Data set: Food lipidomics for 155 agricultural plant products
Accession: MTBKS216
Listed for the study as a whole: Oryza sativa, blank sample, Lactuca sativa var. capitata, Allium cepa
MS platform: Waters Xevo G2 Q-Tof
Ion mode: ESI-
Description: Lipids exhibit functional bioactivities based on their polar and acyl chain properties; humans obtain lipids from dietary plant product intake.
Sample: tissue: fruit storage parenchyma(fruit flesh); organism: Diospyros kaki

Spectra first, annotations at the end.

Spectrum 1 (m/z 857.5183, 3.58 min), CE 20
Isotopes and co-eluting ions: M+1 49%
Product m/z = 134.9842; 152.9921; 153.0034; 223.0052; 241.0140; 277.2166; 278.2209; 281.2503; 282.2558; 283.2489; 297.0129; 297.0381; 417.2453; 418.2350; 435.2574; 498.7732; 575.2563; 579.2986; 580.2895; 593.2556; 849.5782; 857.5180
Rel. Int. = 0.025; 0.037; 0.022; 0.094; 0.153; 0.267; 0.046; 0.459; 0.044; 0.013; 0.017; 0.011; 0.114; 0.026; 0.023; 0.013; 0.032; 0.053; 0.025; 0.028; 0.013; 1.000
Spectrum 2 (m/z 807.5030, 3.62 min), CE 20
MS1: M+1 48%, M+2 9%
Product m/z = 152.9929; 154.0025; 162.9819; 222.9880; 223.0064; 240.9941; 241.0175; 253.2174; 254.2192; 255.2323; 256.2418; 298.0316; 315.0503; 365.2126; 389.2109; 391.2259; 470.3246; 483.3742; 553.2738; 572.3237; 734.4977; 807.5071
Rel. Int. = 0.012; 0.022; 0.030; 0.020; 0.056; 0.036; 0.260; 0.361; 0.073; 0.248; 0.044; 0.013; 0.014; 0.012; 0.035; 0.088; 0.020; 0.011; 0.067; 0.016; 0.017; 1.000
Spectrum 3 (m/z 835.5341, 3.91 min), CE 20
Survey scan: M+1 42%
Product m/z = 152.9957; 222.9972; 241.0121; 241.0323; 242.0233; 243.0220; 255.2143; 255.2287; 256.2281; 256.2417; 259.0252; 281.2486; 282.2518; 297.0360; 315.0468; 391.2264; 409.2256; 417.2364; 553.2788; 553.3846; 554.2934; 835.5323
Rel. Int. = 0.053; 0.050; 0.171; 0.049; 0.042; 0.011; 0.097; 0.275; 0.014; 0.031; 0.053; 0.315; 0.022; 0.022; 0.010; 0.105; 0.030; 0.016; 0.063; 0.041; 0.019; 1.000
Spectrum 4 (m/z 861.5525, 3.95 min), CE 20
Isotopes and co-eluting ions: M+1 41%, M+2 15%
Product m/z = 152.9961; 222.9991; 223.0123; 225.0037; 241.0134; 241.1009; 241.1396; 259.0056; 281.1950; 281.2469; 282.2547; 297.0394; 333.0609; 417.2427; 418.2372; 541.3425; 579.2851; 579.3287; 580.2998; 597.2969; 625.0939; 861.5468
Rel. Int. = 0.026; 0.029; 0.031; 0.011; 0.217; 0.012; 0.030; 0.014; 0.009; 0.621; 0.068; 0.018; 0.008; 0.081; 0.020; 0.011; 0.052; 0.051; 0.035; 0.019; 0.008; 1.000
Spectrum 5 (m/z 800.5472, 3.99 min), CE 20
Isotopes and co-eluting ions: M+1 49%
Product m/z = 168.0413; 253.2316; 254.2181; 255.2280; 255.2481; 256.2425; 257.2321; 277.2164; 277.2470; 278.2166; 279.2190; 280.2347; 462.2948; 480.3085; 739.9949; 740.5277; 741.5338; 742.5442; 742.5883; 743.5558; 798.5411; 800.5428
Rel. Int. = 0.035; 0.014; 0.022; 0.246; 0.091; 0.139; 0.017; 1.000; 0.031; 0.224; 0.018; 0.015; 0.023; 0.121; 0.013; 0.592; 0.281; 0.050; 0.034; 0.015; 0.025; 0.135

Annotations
1 (857.5183): phosphatidylinositol; PI 18:1_18:3; C45H79O13P; [M-H]-.
Peak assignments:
- 857.5180 = precursor
- 575.2563 = C27H44O11P-
- 281.2503 = C18H33O2-
- 277.2166 = C18H29O2-
- 153.0034 = C3H5O7-
- 134.9842 = C3H4O4P-
2 (807.5030): Ion C41H76O13P-, likely [M-H]- of C41H77O13P; structure open. Likely class: Glycerophospholipids.
Peak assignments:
- 807.5071 = precursor
- 553.2738 = C25H46O11P-
- 255.2323 = C16H31O2-
- 253.2174 = C16H29O2-
- 241.0175 = C6H9O10-
- 240.9941 = C2H10O11P-
3 (835.5341): Ion C43H80O13P-, likely [M-H]- of C43H81O13P; structure open. Likely class: Glycerophospholipids.
Peak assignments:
- 835.5323 = precursor
- 553.3846 = C28H58O8P-
- 553.2788 = C25H46O11P-
- 281.2486 = C18H33O2-
- 259.0252 = C13H7O6-
- 255.2143 = C19H27-
- 241.0323 = C10H9O7-
- 152.9957 = C3H6O5P-
4 (861.5525): Head-group and chain ions give phosphatidylinositol: PI 18:1_18:1, C45H83O13P, [M-H]-.
Peak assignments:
- 861.5468 = precursor
- 579.3287 = C28H52O10P-
- 281.2469 = C18H33O2-
- 222.9991 = C6H8O7P-
- 152.9961 = C3H6O5P-
5 (800.5472): Ion C43H79NO10P-, likely [M+HCOO]- of C42H78NO8P; structure open. Likely class: Glycerophospholipids.
Peak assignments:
- 480.3085 = C23H47NO7P-
- 277.2164 = C18H29O2-
